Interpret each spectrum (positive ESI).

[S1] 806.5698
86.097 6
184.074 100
[M+H]+ of PC 38:6, C46H80NO8P. Estimated probability 0.97. Retention 18.9 min.
Fragment ions: 86.097 C5H12N+ | 184.074 C5H15NO4P+

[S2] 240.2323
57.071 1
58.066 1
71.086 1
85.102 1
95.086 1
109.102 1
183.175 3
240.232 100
Ion formula C15H30NO+; adduct and structure open. Possibly formed in the source. Estimated probability 1.00. Retention 19.2 min.
Fragment ions: 57.071 C4H9+ | 58.066 C3H8N+ | 71.086 C5H11+ | 85.102 C6H13+ | 95.086 C7H11+ | 109.102 C8H13+ | 183.175 C12H23O+ | 240.232 precursor

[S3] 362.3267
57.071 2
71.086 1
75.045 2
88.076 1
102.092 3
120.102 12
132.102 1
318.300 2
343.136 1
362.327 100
Ion formula C20H44NO4+; adduct and structure open. Estimated probability 1.00. Retention 19.0 min.
Fragment ions: 57.071 C4H9+ | 71.086 C5H11+ | 75.045 C3H7O2+ | 88.076 C4H10NO+ | 102.092 C5H12NO+ | 120.102 C5H14NO2+ | 132.102 C6H14NO2+ | 362.327 precursor

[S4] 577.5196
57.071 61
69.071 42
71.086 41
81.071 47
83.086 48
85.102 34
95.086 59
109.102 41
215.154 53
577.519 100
Ion formula C37H69O4+; adduct and structure open. Likely class: Glycerolipids. Estimated probability 1.00. Retention 18.9 min.
Fragment ions: 57.071 C4H9+ | 69.071 C5H9+ | 71.086 C5H11+ | 81.071 C6H9+ | 83.086 C6H11+ | 85.102 C6H13+ | 95.086 C7H11+ | 109.102 C8H13+ | 577.519 precursor

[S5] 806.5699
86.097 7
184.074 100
[M+H]+ of PC 38:6, C46H80NO8P (rule-based lipid annotation). Sum composition; the individual chains are not resolved. Retention 19.3 min.
Fragment ions: 86.097 C5H12N+ | 184.074 C5H15NO4P+

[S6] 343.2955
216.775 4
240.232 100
Ion formula C19H39N2O3+; adduct and structure open. Likely class: Carboxylic acids and derivatives. Estimated probability 1.00. Retention 18.9 min.
Fragment ions: 240.232 C15H30NO+

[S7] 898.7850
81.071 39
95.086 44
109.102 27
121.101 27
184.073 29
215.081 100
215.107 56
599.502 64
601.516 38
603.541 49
Ion formula C57H104NO6+; adduct and structure open. Estimated probability 0.94. Retention 18.9 min.
Fragment ions: 81.071 C6H9+ | 95.086 C7H11+ | 109.102 C8H13+ | 121.101 C9H13+ | 215.081 C9H13NO5+• | 215.107 C14H15O2+

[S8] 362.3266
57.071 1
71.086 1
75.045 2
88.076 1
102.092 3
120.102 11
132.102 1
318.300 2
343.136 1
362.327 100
Ion formula C20H44NO4+; adduct and structure open. Estimated probability 1.00. Retention 19.2 min.
Fragment ions: 57.071 C4H9+ | 71.086 C5H11+ | 75.045 C3H7O2+ | 88.076 C4H10NO+ | 102.092 C5H12NO+ | 120.102 C5H14NO2+ | 132.102 C6H14NO2+ | 362.327 precursor

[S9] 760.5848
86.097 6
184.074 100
PC 34:1, C42H82NO8P, [M+H]+; phosphatidylcholine by its class-specific fragments. Only the total of carbons and double bonds is known. Retention 19.2 min.
Fragment ions: 86.097 C5H12N+ | 184.074 C5H15NO4P+

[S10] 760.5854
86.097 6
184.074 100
phosphatidylcholine; PC 34:1; C42H82NO8P; [M+H]+. Sum composition; the individual chains are not resolved. Retention 19.0 min.
Fragment ions: 86.097 C5H12N+ | 184.074 C5H15NO4P+

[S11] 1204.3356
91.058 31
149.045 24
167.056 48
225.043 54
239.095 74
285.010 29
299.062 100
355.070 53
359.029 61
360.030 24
No annotation. Retention 18.9 min.

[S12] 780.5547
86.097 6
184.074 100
Ion C44H79NO8P+, likely [M+H]+ of C44H78NO8P; structure open. Likely class: Glycerophospholipids. Estimated probability 0.99. Retention 18.8 min.
Fragment ions: 86.097 C5H12N+ | 184.074 C5H15NO4P+

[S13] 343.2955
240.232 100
Ion formula C19H39N2O3+; adduct and structure open. Estimated probability 1.00. Retention 19.1 min.
Fragment ions: 240.232 C15H30NO+

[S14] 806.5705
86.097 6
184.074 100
[M+H]+ of PC 38:6, C46H80NO8P (rule-based lipid annotation). Retention 19.1 min.
Fragment ions: 86.097 C5H12N+ | 184.074 C5H15NO4P+

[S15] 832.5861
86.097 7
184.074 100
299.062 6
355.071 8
phosphatidylcholine; PC 40:7; C48H82NO8P; [M+H]+. Retention 18.8 min.
Fragment ions: 86.097 C5H12N+ | 184.074 C5H15NO4P+

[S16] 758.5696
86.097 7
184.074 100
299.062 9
[M+H]+ of PC 34:2, C42H80NO8P (rule-based lipid annotation). Sum composition; the individual chains are not resolved. Retention 19.0 min.
Fragment ions: 86.097 C5H12N+ | 184.074 C5H15NO4P+

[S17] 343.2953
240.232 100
Ion formula C19H39N2O3+; adduct and structure open. Estimated probability 0.93. Retention 19.3 min.
Fragment ions: 240.232 C15H30NO+

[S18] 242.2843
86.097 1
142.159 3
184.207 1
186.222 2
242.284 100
[M]+ of C16H36N: Tetrabutylammonium, CCCC[N+](CCCC)(CCCC)CCCC, or an isomer much like it. Estimated probability 0.95. Retention 19.1 min.
Structure candidates for C16H36N [M]+, most likely first: Tetrabutylammonium, CCCC[N+](CCCC)(CCCC)CCCC (49%) | something else (51%)
Fragment ions: 86.097 C5H12N+ | 142.159 C9H20N+ | 184.207 C12H26N+ | 186.222 C12H28N+ | 242.284 precursor

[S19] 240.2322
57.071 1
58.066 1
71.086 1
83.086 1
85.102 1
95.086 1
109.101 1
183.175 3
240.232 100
Ion formula C15H30NO+; adduct and structure open. Possibly formed in the source. Estimated probability 1.00. Retention 19.0 min.
Fragment ions: 57.071 C4H9+ | 58.066 C3H8N+ | 71.086 C5H11+ | 83.086 C6H11+ | 85.102 C6H13+ | 95.086 C7H11+ | 109.101 C8H13+ | 183.175 C12H23O+ | 240.232 precursor

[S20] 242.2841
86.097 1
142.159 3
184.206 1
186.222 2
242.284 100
[M]+ of C16H36N: Tetrabutylammonium, CCCC[N+](CCCC)(CCCC)CCCC, or an isomer much like it. Estimated probability 0.95. Retention 19.3 min.
Structure candidates for C16H36N [M]+, most likely first: Tetrabutylammonium, CCCC[N+](CCCC)(CCCC)CCCC (49%) | something else (51%)
Fragment ions: 86.097 C5H12N+ | 142.159 C9H20N+ | 184.206 C12H26N+ | 186.222 C12H28N+ | 242.284 precursor

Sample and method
Organism or sample type: Danio rerio
MS platform: Thermo Q Exactive HF-X Orbitrap
Preparation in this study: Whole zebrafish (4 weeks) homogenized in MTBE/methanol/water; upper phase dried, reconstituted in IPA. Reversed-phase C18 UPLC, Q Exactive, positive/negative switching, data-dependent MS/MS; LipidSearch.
Sample metadata: time: 4 weeks; genotype: wild type; method: reversed phase C18, positive/negative switching, lipidomics; material: muscle; chromatography: Reversed phase; ACQUITY UPLC BEH C18 (100 x 2.1mm,1.7um)
Project: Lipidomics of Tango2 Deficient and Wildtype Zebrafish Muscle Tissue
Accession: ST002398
